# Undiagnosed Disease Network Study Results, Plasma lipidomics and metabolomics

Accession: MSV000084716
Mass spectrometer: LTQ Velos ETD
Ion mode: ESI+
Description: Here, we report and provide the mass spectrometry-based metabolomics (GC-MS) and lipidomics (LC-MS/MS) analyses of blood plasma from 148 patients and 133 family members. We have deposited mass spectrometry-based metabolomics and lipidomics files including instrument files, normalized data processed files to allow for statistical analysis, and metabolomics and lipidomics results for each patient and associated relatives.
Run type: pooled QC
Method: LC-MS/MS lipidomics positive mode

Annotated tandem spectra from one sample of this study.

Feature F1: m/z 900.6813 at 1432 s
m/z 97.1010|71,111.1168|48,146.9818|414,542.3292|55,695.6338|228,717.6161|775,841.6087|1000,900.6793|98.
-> Likely formula C52H96NO7P ([M+Na]+, ion C52H96NNaO7P+). (p = 0.96)

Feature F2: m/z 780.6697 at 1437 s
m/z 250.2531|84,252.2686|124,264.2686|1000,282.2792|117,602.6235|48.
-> Likely formula C47H91NO8 ([M+H-H2O]+, ion C47H90NO7+). (p = 0.99)

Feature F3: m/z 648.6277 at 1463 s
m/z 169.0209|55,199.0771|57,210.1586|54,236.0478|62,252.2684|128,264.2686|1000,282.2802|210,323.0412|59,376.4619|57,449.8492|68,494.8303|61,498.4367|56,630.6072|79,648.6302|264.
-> ceramide; Cer 18:1;O2/24:1; C42H81NO3; [M+H]+. Double-bond positions are not determined.

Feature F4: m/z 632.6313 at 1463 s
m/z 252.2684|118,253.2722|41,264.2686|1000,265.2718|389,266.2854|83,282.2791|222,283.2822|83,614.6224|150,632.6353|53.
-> ceramide; Cer 18:1;O2/24:0; C42H83NO3; [M+H-H2O]+. Double-bond positions are not determined.

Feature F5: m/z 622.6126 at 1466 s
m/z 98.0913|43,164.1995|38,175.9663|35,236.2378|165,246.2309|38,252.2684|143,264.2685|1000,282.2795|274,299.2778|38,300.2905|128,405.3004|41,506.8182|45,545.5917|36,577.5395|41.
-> ceramide; Cer 18:1;O2/22:0; C40H79NO3; [M+H]+.

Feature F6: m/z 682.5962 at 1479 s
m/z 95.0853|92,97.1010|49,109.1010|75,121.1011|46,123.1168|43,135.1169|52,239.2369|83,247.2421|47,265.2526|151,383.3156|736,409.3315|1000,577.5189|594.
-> Likely formula C41H76O6 ([M+NH4]+, ion C41H80NO6+). (p = 1.00)

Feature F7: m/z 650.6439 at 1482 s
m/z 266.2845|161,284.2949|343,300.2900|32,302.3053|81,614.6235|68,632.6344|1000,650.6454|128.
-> The ion is C42H84NO3+. (p = 1.00)

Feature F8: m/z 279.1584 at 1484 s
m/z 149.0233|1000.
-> Likely formula C16H22O4 ([M+H]+, ion C16H23O4+). (p = 0.92).
Possible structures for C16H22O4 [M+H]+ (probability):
Dibutyl phthalate, CCCCOC(=O)c1ccccc1C(=O)OCCCC 29%
Diisobutyl phthalate, CC(C)COC(=O)c1ccccc1C(=O)OCC(C)C 8%
Octyl hydrogen phthalate, CCCCCCCCOC(=O)c1ccccc1C(=O)O 6%
something else 57%

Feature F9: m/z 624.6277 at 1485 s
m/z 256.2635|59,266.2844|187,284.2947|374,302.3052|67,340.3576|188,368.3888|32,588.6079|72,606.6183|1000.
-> Cer 40:0;O2, C40H81NO3, [M+H]+ (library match).

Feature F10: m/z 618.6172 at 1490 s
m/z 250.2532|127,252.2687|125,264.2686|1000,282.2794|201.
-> Fragments are those of a ceramide. Mass fits Cer 18:1;O2/23:0, C41H81NO3, as [M+H-H2O]+.

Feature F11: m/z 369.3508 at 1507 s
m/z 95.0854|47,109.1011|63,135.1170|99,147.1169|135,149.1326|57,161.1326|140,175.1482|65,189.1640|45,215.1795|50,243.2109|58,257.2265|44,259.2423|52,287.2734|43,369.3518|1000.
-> The ion is C27H45+. (p = 1.00)

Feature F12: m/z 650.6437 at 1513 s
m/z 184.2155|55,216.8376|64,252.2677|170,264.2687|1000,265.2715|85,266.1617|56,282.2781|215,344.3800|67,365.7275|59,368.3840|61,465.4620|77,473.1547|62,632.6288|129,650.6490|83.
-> ceramide; Cer 18:1;O2/24:0; C42H83NO3; [M+H]+.

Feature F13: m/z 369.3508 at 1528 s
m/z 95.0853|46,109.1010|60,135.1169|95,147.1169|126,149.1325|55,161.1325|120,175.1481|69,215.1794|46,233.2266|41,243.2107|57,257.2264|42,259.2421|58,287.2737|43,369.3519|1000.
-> The ion is C27H45+. (p = 1.00)

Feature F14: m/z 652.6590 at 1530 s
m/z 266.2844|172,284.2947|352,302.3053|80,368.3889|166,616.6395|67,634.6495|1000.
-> Lipid Cer 42:0;O2 (C42H85NO3, [M+H]+), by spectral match.

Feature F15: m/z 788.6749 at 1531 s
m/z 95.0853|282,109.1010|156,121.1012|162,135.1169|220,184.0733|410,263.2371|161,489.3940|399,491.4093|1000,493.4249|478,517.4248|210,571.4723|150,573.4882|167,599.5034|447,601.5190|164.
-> [M+NH4]+ of TG 46:4, C49H86O6 (rule-based lipid annotation).

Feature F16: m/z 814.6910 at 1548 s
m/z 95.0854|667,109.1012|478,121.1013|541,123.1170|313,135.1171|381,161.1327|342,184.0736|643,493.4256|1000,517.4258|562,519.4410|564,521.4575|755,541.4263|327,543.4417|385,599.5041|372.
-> triacylglycerol; TG 48:5; C51H88O6; [M+NH4]+.

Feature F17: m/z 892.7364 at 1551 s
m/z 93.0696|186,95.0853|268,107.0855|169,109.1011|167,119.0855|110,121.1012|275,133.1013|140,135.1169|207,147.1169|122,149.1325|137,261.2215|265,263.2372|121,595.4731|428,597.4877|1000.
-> Level 3: TG 54:8 | C57H94O6 | [M+NH4]+.

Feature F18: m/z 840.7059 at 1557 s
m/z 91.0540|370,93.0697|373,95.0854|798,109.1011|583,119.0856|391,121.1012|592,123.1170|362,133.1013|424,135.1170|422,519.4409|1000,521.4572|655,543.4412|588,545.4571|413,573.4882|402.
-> [M+NH4]+ of TG 50:6, C53H90O6 (rule-based lipid annotation).

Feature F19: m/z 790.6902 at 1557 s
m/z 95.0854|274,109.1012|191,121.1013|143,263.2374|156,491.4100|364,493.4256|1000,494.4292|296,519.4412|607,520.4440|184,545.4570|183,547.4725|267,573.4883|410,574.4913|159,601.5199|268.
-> Lipid: TG 46:3 (C49H88O6, [M+NH4]+). Sum composition; the individual chains are not resolved.

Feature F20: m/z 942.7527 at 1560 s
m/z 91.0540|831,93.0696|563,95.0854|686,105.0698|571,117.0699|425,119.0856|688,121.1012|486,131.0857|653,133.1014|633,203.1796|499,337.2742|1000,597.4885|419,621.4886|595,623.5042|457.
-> triacylglycerol; TG 58:11; C61H96O6; [M+NH4]+.

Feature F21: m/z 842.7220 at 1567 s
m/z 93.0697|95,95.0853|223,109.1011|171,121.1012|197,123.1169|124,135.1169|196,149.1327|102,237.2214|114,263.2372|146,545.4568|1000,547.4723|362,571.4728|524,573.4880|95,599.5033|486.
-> Level 3: TG 50:5 | C53H92O6 | [M+NH4]+.

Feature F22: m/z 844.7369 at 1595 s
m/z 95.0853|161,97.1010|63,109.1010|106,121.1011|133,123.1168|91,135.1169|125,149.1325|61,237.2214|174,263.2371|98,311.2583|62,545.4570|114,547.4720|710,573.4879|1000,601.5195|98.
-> [M+NH4]+ of TG 50:4, C53H94O6 (rule-based lipid annotation). Only the total of carbons and double bonds is known.

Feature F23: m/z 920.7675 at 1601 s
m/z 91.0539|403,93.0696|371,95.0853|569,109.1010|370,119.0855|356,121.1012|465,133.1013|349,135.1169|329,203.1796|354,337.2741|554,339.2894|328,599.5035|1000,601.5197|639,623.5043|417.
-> Lipid: TG 56:8 (C59H98O6, [M+NH4]+).

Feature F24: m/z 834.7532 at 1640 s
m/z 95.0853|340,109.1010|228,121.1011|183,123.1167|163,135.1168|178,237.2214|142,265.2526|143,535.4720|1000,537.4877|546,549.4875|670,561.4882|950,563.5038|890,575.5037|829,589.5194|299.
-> Lipid: TG 49:2 (C52H96O6, [M+NH4]+).

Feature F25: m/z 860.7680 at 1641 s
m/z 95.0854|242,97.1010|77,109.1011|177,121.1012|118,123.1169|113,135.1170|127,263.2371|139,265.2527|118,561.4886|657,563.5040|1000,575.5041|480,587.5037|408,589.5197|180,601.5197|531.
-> triacylglycerol; TG 51:3; C54H98O6; [M+NH4]+.

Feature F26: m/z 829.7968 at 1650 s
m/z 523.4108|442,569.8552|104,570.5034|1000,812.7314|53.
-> Unknown.

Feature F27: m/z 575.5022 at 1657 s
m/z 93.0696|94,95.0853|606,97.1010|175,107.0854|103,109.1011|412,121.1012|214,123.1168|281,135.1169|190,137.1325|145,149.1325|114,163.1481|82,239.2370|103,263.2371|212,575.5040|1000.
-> The ion is C37H67O4+. (p = 0.99)

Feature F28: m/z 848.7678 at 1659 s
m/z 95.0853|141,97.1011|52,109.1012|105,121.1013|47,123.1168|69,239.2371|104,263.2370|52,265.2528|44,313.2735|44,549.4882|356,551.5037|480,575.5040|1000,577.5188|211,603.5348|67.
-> [M+NH4]+ of TG 50:2, C53H98O6 (rule-based lipid annotation).

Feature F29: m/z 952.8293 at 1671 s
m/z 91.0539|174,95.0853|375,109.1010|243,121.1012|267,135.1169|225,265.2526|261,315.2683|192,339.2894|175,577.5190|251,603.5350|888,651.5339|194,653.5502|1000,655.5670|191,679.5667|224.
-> Lipid: TG 58:6 (C61H106O6, [M+NH4]+).

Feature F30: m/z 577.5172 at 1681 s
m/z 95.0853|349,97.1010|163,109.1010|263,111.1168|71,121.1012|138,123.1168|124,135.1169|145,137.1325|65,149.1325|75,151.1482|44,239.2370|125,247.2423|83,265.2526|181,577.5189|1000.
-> The ion is C37H69O4+. Likely class: Glycerolipids. (p = 1.00)

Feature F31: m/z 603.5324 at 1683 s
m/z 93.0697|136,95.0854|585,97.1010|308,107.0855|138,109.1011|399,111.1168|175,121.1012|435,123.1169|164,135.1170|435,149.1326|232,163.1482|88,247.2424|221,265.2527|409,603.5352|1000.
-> The ion is C39H71O4+. (p = 1.00)

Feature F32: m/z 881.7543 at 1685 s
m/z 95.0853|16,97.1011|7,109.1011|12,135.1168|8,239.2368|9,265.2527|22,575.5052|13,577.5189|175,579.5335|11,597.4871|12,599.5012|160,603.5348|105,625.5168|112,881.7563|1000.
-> Likely formula C55H102O6 ([M+Na]+, ion C55H102NaO6+). (p = 0.95)

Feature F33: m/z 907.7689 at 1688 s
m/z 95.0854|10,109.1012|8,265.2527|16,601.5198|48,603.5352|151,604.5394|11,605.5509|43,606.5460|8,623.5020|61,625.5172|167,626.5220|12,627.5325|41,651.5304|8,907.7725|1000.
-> Likely formula C57H104O6 ([M+Na]+, ion C57H104NaO6+). Likely class: Glycerolipids. (p = 0.98)
